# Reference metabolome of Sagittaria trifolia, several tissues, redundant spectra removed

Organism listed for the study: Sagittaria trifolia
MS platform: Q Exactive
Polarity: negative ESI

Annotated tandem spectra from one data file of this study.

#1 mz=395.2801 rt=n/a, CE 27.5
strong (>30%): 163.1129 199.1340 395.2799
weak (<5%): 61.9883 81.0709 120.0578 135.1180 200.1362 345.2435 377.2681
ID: Tentative composition C23H39O5-. (p = 0.81)

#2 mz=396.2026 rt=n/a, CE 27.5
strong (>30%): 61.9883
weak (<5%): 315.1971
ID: Composition C20H30NO7-; not identified further. (p = 0.93)

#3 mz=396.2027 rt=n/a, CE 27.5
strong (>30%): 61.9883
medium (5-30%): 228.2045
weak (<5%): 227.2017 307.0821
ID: Composition C20H30NO7-; not identified further. (p = 0.92)

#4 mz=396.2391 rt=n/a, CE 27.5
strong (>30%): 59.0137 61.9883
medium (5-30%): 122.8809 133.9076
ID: Composition C21H34NO6-; not identified further. (p = 0.94)

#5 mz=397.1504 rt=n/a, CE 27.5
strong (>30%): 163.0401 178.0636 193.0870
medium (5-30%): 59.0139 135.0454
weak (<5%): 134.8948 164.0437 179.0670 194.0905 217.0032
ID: C19H25O9-; most likely C19H26O9 as [M-H]-. No structure assigned. (p = 0.98)

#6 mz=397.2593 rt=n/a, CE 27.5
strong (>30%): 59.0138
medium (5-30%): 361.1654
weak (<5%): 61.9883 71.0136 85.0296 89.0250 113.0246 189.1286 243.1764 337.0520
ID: Composition C22H37O6-; not identified further. (p = 0.96)

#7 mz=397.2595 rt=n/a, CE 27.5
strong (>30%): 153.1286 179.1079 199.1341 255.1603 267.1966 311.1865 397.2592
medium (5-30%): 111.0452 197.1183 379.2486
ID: Assigned ions: 267.1966 C16H27O3-, 199.1341 C11H19O3-, 153.1286 C10H17O-. Composition C22H37O6-; not identified further. (p = 0.99)

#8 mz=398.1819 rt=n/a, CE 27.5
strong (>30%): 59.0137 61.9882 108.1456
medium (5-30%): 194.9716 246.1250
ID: Composition C19H28NO8-; not identified further. (p = 0.96)

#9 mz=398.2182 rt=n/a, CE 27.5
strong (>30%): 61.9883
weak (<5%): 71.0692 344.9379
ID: Composition C20H32NO7-; not identified further. (p = 0.95)

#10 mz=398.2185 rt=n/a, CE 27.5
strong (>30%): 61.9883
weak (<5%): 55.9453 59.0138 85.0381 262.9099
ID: Composition C20H32NO7-; not identified further. (p = 0.99)

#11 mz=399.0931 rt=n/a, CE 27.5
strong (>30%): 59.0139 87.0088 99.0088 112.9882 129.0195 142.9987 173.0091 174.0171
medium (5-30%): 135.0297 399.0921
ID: C17H19O11-; most likely C17H20O11 as [M-H]-. No structure assigned. (p = 0.93)

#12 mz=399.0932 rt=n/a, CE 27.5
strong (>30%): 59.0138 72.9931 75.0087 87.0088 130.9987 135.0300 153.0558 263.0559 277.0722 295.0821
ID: Fragment formulas: 295.0821 C14H15O7-, 135.0300 C4H7O5-, 130.9987 C4H3O5-, 87.0088 C3H3O3-, 72.9931 C2HO3-, 59.0138 C2H3O2-. Composition C17H19O11-; not identified further. (p = 0.99)
